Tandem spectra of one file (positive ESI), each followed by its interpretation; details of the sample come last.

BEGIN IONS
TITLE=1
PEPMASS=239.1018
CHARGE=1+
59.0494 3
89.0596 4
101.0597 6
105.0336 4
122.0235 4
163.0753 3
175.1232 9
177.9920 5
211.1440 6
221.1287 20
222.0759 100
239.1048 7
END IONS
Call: The ion is C11H15N2O4+. Eluted at 3.1 min.
Fragment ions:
101.0597: C5H9O2+ loss of C6H6N2O2
222.0759: C11H12NO4+ loss of NH3
239.1048: C11H15N2O4+ precursor

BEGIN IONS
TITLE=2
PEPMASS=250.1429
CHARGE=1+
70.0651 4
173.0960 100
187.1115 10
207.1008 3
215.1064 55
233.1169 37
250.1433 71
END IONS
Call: The ion is C14H20NO3+. Eluted at 3.1 min.
Fragment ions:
173.0960: C12H13O+ loss of C2H7NO2
187.1115: C13H15O+ loss of CH5NO2
215.1064: C14H15O2+ loss of H2O + NH3
233.1169: C14H17O3+ loss of NH3
250.1433: C14H20NO3+ precursor

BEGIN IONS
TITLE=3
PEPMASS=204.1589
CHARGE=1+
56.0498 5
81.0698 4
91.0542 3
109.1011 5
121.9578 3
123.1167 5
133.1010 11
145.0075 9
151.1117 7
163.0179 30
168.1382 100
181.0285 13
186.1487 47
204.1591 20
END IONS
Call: Ion C10H22NO3+, likely [M+H]+ of C10H21NO3; structure open. Eluted at 2.8 min.
Fragment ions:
56.0498: C3H6N+ loss of C7H16O3
109.1011: C8H13+ loss of C2H9NO3
123.1167: C9H15+ loss of CH7NO3
133.1010: C10H13+ loss of H9NO3
151.1117: C10H15O+ loss of 2 H2O + NH3
168.1382: C10H18NO+ loss of 2 H2O
186.1487: C10H20NO2+ loss of H2O
204.1591: C10H22NO3+ precursor
Candidates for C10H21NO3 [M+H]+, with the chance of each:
NCC(O)CCCCCCCC(=O)O (in silico) (0.08)
10-amino-7-hydroxydecanoic acid, NCCCC(O)CCCCCC(=O)O (0.07)
something else (0.85)

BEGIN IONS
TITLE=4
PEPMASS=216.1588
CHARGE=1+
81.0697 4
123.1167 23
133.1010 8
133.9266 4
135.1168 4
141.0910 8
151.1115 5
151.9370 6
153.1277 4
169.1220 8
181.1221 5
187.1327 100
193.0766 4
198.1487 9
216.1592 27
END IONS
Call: The ion is C11H22NO3+. Eluted at 3.0 min.
Fragment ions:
123.1167: C9H15+ loss of C2H7NO3
133.1010: C10H13+ loss of CH9NO3
141.0910: C8H13O2+ loss of C3H9NO
151.1115: C10H15O+ loss of CH7NO2
169.1220: C10H17O2+ loss of CH5NO
181.1221: C11H17O2+ loss of H2O + NH3
187.1327: C10H19O3+ loss of CH3N
198.1487: C11H20NO2+ loss of H2O
216.1592: C11H22NO3+ precursor

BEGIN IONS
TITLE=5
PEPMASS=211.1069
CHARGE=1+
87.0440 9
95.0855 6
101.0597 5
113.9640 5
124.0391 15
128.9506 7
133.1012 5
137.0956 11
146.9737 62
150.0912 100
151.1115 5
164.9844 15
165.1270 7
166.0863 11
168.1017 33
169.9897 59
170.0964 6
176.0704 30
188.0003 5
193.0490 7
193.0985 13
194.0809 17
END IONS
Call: Ion C10H15N2O3+, likely [M+H]+ of C10H14N2O3; structure open. Eluted at 3.0 min.
Fragment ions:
87.0440: C4H7O2+ loss of C6H8N2O
95.0855: C7H11+ loss of C3H4N2O3
101.0597: C5H9O2+ loss of C5H6N2O
124.0391: C6H6NO2+ loss of C4H9NO
137.0956: C9H13O+ loss of CH2N2O2
150.0912: C9H12NO+ loss of CH3NO2
166.0863: C9H12NO2+ loss of CH3NO
168.1017: C9H14NO2+ loss of HNCO
176.0704: C10H10NO2+ loss of H2O + NH3
194.0809: C10H12NO3+ loss of NH3

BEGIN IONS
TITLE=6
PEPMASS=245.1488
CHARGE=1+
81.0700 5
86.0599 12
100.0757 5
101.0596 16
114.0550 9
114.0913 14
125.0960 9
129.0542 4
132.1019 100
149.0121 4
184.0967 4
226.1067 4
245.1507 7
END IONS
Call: Ion C11H21N2O4+, likely [M+H]+ of C11H20N2O4; structure open. Eluted at 2.8 min.
Fragment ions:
81.0700: C6H9+ loss of C5H12N2O4
86.0599: C4H8NO+ loss of C7H13NO3
100.0757: C5H10NO+ loss of C6H11NO3
101.0596: C5H9O2+ loss of C6H12N2O2
114.0550: C5H8NO2+ loss of C6H13NO2
114.0913: C6H12NO+ loss of C5H9NO3
125.0960: C8H13O+ loss of C3H8N2O3
129.0542: C6H9O3+ loss of C5H12N2O
132.1019: C6H14NO2+ loss of C5H7NO2
184.0967: C9H14NO3+ loss of C2H7NO
245.1507: C11H21N2O4+ precursor

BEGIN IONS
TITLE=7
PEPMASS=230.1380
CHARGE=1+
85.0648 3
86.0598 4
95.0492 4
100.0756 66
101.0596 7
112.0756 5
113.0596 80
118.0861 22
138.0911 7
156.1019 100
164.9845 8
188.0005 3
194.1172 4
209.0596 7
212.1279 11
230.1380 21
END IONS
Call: Ion C11H20NO4+, likely [M+H]+ of C11H19NO4; structure open. Eluted at 3.1 min.
Fragment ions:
86.0598: C4H8NO+ loss of C7H12O3
95.0492: C6H7O+ loss of C5H13NO3
100.0756: C5H10NO+ loss of C6H10O3
101.0596: C5H9O2+ loss of C6H11NO2
112.0756: C6H10NO+ loss of C5H10O3
113.0596: C6H9O2+ loss of C5H11NO2
118.0861: C5H12NO2+ loss of C6H8O2
138.0911: C8H12NO+ loss of C3H8O3
156.1019: C8H14NO2+ loss of C3H6O2
194.1172: C11H16NO2+ loss of 2 H2O
212.1279: C11H18NO3+ loss of H2O
230.1380: C11H20NO4+ precursor

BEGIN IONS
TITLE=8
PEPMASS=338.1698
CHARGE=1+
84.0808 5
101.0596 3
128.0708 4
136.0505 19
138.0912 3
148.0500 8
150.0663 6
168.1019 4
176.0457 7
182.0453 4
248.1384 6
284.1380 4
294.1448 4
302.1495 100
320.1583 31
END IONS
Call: The ion is C16H24N3O5+. Eluted at 3.1 min.
Fragment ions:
84.0808: C5H10N+
136.0505: C6H6N3O+
148.0500: C7H6N3O+ loss of C9H18O4
150.0663: C7H8N3O+ loss of C9H16O4
168.1019: C9H14NO2+ loss of C7H10N2O3
176.0457: C8H6N3O2+ loss of C8H18O3
248.1384: C13H18N3O2+ loss of C3H6O3
302.1495: C16H20N3O3+ loss of 2 H2O

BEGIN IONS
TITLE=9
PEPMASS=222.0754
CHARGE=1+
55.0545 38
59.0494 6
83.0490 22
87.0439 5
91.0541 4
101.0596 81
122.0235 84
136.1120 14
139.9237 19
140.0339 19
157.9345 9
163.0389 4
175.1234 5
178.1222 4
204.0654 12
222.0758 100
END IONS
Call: The ion is C11H12NO4+. This ion alone may not settle the call. Eluted at 3.1 min.
Fragment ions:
55.0545: C4H7+ loss of C7H5NO4
59.0494: C3H7O+ loss of C8H5NO3
83.0490: C5H7O+ loss of C6H5NO3
87.0439: C4H7O2+ loss of C7H5NO2
91.0541: C7H7+ loss of C4H5NO4
101.0596: C5H9O2+ loss of C6H3NO2
122.0235: C6H4NO2+ loss of C5H8O2
140.0339: C6H6NO3+ loss of C5H6O
163.0389: C9H7O3+ loss of C2H5NO
204.0654: C11H10NO3+ loss of H2O
222.0758: C11H12NO4+ precursor

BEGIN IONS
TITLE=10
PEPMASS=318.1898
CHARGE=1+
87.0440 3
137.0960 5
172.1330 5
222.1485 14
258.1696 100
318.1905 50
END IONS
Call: Ion C15H28NO6+, likely [M+H]+ of C15H27NO6; structure open. Eluted at 3.0 min.
Fragment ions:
137.0960: C9H13O+ loss of C6H15NO5
172.1330: C9H18NO2+ loss of C6H10O4
222.1485: C13H20NO2+ loss of C2H8O4
258.1696: C13H24NO4+ loss of C2H4O2
318.1905: C15H28NO6+ precursor

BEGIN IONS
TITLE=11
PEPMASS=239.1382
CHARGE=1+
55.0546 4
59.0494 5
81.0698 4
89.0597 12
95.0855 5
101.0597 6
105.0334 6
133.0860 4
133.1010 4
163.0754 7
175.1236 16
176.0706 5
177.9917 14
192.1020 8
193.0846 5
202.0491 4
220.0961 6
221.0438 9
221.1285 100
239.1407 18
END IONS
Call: The ion is C12H19N2O3+. Eluted at 3.0 min.
Fragment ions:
59.0494: C3H7O+ loss of C9H12N2O2
95.0855: C7H11+ loss of C5H8N2O3
101.0597: C5H9O2+ loss of C7H10N2O
105.0334: C7H5O+ loss of C5H14N2O2
163.0754: C10H11O2+ loss of C2H8N2O
175.1236: C11H15N2+ loss of CH2O2 + H2O
176.0706: C10H10NO2+ loss of C2H9NO
192.1020: C11H14NO2+ loss of CH5NO
221.1285: C12H17N2O2+ loss of H2O
239.1407: C12H19N2O3+ precursor

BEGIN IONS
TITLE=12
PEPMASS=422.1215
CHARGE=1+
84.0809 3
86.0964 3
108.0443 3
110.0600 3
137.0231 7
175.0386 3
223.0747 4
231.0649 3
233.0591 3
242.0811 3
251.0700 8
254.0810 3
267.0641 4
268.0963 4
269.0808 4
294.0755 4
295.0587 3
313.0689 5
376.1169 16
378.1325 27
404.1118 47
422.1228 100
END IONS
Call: The ion is C23H20NO7+. Eluted at 3.0 min.
Fragment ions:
84.0809: C5H10N+
108.0443: C6H6NO+
110.0600: C6H8NO+
137.0231: C7H5O3+
175.0386: C10H7O3+
223.0747: C15H11O2+ loss of C8H9NO5
231.0649: C13H11O4+ loss of C10H9NO3
233.0591: C16H9O2+ loss of C7H11NO5
242.0811: C14H12NO3+ loss of C9H8O4
251.0700: C16H11O3+ loss of C7H9NO4
254.0810: C15H12NO3+ loss of C8H8O4
267.0641: C16H11O4+ loss of C7H9NO3
268.0963: C16H14NO3+ loss of C7H6O4
269.0808: C16H13O4+ loss of C7H7NO3
294.0755: C17H12NO4+ loss of C6H8O3
295.0587: C17H11O5+ loss of C6H9NO2
376.1169: C22H18NO5+ loss of CH2O2
378.1325: C22H20NO5+ loss of CO2
404.1118: C23H18NO6+ loss of H2O
422.1228: C23H20NO7+ precursor

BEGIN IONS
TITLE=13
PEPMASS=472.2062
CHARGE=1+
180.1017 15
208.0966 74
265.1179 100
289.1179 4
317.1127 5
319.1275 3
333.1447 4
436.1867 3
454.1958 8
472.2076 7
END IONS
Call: The ion is C24H30N3O7+. Eluted at 3.0 min.
Fragment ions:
180.1017: C10H14NO2+
208.0966: C11H14NO3+
265.1179: C13H17N2O4+
317.1127: C16H17N2O5+ loss of C8H13NO2
333.1447: C17H21N2O5+ loss of C7H9NO2
454.1958: C24H28N3O6+ loss of H2O
472.2076: C24H30N3O7+ precursor

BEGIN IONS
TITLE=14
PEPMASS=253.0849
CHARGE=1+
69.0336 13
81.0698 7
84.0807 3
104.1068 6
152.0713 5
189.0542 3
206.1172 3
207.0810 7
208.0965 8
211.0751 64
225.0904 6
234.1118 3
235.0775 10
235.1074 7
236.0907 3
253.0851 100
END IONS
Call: The ion is C16H13O3+. Eluted at 2.7 min.
Fragment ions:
69.0336: C4H5O+ loss of C12H8O2
189.0542: C11H9O3+ loss of C5H4
207.0810: C15H11O+ loss of CH2O2
211.0751: C14H11O2+ loss of C2H2O
225.0904: C15H13O2+ loss of CO
253.0851: C16H13O3+ precursor

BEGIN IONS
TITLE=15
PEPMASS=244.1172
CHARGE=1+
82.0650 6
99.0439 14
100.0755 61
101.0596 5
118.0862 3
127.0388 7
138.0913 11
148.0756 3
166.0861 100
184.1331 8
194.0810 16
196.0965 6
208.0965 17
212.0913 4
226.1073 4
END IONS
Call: The ion is C11H18NO5+. Eluted at 2.9 min.
Fragment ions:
82.0650: C5H8N+ loss of C6H10O5
99.0439: C5H7O2+ loss of C6H11NO3
100.0755: C5H10NO+ loss of C6H8O4
101.0596: C5H9O2+ loss of C6H9NO3
127.0388: C6H7O3+ loss of C5H11NO2
138.0913: C8H12NO+ loss of C3H6O4
166.0861: C9H12NO2+ loss of C2H6O3
194.0810: C10H12NO3+ loss of CH6O2
196.0965: C10H14NO3+ loss of CH4O2
208.0965: C11H14NO3+ loss of 2 H2O
212.0913: C10H14NO4+ loss of CH4O

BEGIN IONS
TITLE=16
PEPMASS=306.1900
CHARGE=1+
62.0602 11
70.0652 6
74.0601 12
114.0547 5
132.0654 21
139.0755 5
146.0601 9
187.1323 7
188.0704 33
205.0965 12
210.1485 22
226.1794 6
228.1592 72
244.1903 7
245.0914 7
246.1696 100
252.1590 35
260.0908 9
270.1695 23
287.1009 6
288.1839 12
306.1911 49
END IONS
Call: Ion C14H28NO6+, likely [M+H]+ of C14H27NO6; structure open. Eluted at 2.9 min.
Fragment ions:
62.0602: C2H8NO+
70.0652: C4H8N+
74.0601: C3H8NO+
114.0547: C5H8NO2+ loss of C9H20O4
132.0654: C5H10NO3+ loss of C9H18O3
139.0755: C8H11O2+ loss of C6H17NO4
146.0601: C9H8NO+ loss of C5H20O5
187.1323: C10H19O3+ loss of C4H9NO3
210.1485: C12H20NO2+ loss of C2H8O4
226.1794: C13H24NO2+ loss of CH4O4
228.1592: C12H22NO3+ loss of C2H6O3
244.1903: C13H26NO3+ loss of CH2O3
246.1696: C12H24NO4+ loss of C2H4O2
252.1590: C14H22NO3+ loss of 3 H2O
270.1695: C14H24NO4+ loss of 2 H2O
306.1911: C14H28NO6+ precursor

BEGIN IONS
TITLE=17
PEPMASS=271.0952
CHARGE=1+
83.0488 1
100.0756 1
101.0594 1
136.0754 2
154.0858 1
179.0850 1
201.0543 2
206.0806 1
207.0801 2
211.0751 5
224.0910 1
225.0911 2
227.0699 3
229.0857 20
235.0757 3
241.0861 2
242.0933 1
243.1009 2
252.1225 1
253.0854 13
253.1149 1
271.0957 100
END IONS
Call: The ion is C16H15O4+. Eluted at 2.7 min.
Fragment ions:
83.0488: C5H7O+ loss of C11H8O3
101.0594: C5H9O2+ loss of C11H6O2
179.0850: C14H11+ loss of C2H4O4
201.0543: C12H9O3+ loss of C4H6O
207.0801: C15H11O+ loss of CH2O2 + H2O
211.0751: C14H11O2+ loss of C2H4O2
225.0911: C15H13O2+ loss of CH2O2
227.0699: C14H11O3+ loss of C2H4O
229.0857: C14H13O3+ loss of C2H2O
235.0757: C16H11O2+ loss of 2 H2O
241.0861: C15H13O3+ loss of CH2O
243.1009: C15H15O3+ loss of CO
253.0854: C16H13O3+ loss of H2O
271.0957: C16H15O4+ precursor

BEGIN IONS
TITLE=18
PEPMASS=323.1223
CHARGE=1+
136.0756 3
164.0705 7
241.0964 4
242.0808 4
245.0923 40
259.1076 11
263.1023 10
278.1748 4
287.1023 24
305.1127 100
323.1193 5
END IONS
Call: Ion C15H19N2O6+, likely [M+H]+ of C15H18N2O6; structure open. Eluted at 3.0 min.
Fragment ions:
164.0705: C9H10NO2+ loss of C6H9NO4
241.0964: C14H13N2O2+ loss of CH6O4
245.0923: C13H13N2O3+ loss of C2H6O3
259.1076: C14H15N2O3+ loss of CH2O2 + H2O
263.1023: C13H15N2O4+ loss of C2H4O2
287.1023: C15H15N2O4+ loss of 2 H2O
305.1127: C15H17N2O5+ loss of H2O

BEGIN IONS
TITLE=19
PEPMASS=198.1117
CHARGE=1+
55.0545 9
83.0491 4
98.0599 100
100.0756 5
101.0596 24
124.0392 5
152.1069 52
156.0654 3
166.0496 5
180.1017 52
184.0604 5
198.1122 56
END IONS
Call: The ion is C10H16NO3+. Eluted at 2.7 min.
Fragment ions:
55.0545: C4H7+ loss of C6H9NO3
83.0491: C5H7O+ loss of C5H9NO2
98.0599: C5H8NO+ loss of C5H8O2
100.0756: C5H10NO+ loss of C5H6O2
101.0596: C5H9O2+ loss of C5H7NO
124.0392: C6H6NO2+ loss of C4H10O
152.1069: C9H14NO+ loss of CH2O2
180.1017: C10H14NO2+ loss of H2O
198.1122: C10H16NO3+ precursor

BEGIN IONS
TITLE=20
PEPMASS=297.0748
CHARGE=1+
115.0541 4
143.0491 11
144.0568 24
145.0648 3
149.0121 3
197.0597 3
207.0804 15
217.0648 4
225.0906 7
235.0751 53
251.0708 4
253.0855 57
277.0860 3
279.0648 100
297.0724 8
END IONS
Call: Ion C17H13O5+, likely [M+H]+ of C17H12O5; structure open. Likely class: Naphthalenes. Eluted at 3.1 min.
Fragment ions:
143.0491: C10H7O+ loss of C7H6O4
144.0568: C10H8O+•
207.0804: C15H11O+ loss of C2H2O4
225.0906: C15H13O2+ loss of C2O3
235.0751: C16H11O2+ loss of CH2O3
253.0855: C16H13O3+ loss of CO2
279.0648: C17H11O4+ loss of H2O
297.0724: C17H13O5+ precursor

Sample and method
Source: Capra hircus
Acquired on: Q Exactive
Method: LC-MS/MS, Q Exactive, DDA
Material: feces
Extract: 50% methanol
Project: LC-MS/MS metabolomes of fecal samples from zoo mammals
